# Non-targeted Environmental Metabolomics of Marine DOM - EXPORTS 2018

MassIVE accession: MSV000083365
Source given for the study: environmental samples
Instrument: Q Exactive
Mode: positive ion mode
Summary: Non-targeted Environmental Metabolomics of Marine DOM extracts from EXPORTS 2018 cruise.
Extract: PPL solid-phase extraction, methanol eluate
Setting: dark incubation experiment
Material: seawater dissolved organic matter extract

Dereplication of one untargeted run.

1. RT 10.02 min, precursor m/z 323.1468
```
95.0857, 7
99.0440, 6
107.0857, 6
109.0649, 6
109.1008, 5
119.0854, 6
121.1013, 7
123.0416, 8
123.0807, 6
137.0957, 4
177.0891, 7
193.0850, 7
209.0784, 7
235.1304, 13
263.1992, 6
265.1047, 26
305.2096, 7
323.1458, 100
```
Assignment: C15H24NaO6+; most likely C15H24O6 as [M+Na]+. No structure assigned. Estimated probability 0.96.
Structure candidates for C15H24O6 [M+Na]+, most likely first: C=C(C)C1(O)C2OC(C)(C)OC2COC12COC(C)(C)O2 4%; C=CCOC1C(C2COC(C)(C)O2)OC2OC(C)(C)OC21 4%; C=CCC1(C2COC(C)(C)O2)OC2OC(C)(C)OC2C1O 3%; C=CCC1(O)C(C2COC(C)(C)O2)OC2OC(C)(C)OC21 3%; not listed 86%

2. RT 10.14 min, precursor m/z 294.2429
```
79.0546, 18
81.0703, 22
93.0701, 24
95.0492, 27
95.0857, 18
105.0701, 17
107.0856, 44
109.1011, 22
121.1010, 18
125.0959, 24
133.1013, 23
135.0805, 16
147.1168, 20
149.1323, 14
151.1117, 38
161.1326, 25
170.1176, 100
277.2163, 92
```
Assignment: The ion is C18H32NO2+. Estimated probability 0.98.

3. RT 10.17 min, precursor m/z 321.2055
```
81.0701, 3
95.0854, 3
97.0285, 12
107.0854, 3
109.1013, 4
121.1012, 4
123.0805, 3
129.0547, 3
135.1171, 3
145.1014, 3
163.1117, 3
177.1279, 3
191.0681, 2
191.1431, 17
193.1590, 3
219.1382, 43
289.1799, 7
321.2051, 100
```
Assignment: C19H29O4+; most likely C19H28O4 as [M+H]+. No structure assigned. Estimated probability 0.72.

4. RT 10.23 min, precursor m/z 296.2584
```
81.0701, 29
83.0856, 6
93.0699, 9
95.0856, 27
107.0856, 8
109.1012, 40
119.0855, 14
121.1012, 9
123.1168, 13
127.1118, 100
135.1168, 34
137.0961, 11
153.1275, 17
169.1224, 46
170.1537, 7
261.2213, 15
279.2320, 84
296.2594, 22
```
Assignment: The ion is C18H34NO2+. Estimated probability 0.98.

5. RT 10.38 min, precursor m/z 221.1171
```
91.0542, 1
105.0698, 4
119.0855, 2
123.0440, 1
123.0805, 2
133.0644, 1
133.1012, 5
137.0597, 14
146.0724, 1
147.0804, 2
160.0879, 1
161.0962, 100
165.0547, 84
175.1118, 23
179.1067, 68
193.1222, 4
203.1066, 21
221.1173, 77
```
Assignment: The ion is C13H17O3+. Estimated probability 1.00.

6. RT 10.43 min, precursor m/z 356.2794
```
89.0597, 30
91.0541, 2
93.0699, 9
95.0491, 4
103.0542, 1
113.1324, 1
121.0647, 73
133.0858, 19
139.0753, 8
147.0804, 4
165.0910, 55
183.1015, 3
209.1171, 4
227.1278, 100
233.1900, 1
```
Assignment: The ion is C20H38NO4+. Estimated probability 1.00.

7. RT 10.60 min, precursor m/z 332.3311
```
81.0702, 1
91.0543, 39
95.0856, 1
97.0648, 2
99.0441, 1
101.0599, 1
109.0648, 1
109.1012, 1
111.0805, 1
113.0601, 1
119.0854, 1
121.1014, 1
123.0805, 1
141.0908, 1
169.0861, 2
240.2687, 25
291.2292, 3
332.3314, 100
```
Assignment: [M]+ of C23H42N: Benzyl-dimethyl-tetradecylammonium, CCCCCCCCCCCCCC[N+](C)(C)Cc1ccccc1, or an isomer much like it. Estimated probability 0.95.
Structure candidates for C23H42N [M]+, most likely first: Benzyl-dimethyl-tetradecylammonium, CCCCCCCCCCCCCC[N+](C)(C)Cc1ccccc1 95%; not listed 5%

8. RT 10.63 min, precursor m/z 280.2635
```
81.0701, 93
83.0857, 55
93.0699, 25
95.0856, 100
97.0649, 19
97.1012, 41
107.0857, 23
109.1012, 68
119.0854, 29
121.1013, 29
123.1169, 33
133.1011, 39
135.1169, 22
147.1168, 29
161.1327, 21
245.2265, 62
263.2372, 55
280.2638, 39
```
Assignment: The ion is C18H34NO+. Estimated probability 0.99.

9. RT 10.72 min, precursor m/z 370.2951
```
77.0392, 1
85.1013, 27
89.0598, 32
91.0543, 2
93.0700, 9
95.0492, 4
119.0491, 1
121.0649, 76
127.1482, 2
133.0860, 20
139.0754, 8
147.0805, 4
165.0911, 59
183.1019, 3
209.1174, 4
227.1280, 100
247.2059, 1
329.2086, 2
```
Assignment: C21H40NO4+; most likely C21H36O4 as [M+NH4]+. No structure assigned. Estimated probability 0.99.
Structure candidates for C21H36O4 [M+NH4]+, most likely first: CCCCCCC(C)(C)c1ccc(OCCOCCOCCO)cc1 29%; not listed 71%

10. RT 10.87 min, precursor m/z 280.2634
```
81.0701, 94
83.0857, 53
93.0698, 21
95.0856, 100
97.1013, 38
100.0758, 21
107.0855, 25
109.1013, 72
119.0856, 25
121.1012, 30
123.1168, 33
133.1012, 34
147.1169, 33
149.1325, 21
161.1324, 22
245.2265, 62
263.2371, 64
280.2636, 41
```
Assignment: The ion is C18H34NO+. Class: Fatty Acyls. Estimated probability 0.99.

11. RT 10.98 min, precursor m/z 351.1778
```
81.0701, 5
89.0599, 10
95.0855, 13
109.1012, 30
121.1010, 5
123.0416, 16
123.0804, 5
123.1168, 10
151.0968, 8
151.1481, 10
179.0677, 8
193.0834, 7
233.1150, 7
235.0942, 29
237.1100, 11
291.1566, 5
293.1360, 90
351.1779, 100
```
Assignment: C17H28NaO6+; most likely C17H28O6 as [M+Na]+. No structure assigned. Estimated probability 0.90.

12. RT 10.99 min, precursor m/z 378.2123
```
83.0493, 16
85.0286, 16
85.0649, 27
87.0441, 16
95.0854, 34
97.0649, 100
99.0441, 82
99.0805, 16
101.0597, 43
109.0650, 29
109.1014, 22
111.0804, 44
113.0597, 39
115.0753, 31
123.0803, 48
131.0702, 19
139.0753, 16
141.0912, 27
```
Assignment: The ion is C17H32NO8+. Estimated probability 0.95.
Structure candidates for C17H28O8 [M+NH4]+, most likely first: C(OCC(COCC1CO1)(COCC1CO1)COCC1CO1)C1CO1 25%; not listed 75%

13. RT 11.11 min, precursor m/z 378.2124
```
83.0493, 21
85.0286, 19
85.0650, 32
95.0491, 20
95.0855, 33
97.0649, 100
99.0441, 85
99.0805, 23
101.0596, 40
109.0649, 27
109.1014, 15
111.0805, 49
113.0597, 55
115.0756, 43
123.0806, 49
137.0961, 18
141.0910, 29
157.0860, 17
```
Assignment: Ion formula probably C17H32NO8+. Estimated probability 0.88.

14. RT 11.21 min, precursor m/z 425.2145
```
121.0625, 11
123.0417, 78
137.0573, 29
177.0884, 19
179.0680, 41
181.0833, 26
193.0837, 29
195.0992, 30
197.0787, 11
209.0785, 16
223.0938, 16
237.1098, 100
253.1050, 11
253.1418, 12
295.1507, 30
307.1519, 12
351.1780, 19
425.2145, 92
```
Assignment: C20H34NaO8+; most likely C20H34O8 as [M+Na]+. No structure assigned. Estimated probability 0.93.

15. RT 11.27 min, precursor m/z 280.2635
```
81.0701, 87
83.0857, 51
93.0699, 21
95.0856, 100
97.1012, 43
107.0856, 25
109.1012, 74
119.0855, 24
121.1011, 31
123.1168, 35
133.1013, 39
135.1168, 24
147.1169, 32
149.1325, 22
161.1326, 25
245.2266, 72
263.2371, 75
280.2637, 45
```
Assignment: The ion is C18H34NO+. Estimated probability 0.99.

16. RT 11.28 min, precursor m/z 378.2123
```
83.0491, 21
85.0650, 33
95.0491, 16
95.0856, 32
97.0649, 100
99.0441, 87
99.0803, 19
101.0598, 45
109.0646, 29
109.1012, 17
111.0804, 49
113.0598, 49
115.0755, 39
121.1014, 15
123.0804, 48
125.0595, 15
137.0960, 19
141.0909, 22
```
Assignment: The ion is C17H32NO8+. Estimated probability 0.95.
Structure candidates for C17H28O8 [M+NH4]+, most likely first: C(OCC(COCC1CO1)(COCC1CO1)COCC1CO1)C1CO1 25%; not listed 75%

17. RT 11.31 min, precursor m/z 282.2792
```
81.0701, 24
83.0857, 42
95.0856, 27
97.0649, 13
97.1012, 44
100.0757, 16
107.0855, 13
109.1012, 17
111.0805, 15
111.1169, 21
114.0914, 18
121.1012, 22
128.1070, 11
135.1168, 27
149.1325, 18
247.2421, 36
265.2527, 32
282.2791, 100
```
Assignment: The ion is C18H36NO+. Estimated probability 1.00.

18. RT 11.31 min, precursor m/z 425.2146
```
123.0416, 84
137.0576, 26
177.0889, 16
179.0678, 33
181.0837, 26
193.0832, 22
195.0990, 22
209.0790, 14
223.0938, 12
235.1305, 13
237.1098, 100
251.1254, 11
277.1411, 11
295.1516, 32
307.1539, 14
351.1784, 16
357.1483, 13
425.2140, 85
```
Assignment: C20H34NaO8+; most likely C20H34O8 as [M+Na]+. No structure assigned. Estimated probability 0.92.

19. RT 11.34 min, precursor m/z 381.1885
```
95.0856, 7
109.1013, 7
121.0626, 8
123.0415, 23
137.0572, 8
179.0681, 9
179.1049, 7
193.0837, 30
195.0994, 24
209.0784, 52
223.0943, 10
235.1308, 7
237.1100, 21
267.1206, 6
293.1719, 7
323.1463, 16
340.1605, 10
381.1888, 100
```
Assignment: C18H30NaO7+; most likely C18H30O7 as [M+Na]+. No structure assigned. Estimated probability 0.95.

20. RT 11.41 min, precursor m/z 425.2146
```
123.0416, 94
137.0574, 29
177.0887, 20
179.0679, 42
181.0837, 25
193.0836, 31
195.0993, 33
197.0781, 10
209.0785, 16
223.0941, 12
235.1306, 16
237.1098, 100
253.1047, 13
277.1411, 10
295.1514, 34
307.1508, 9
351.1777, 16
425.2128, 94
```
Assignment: C20H34NaO8+; most likely C20H34O8 as [M+Na]+. No structure assigned. Estimated probability 0.93.
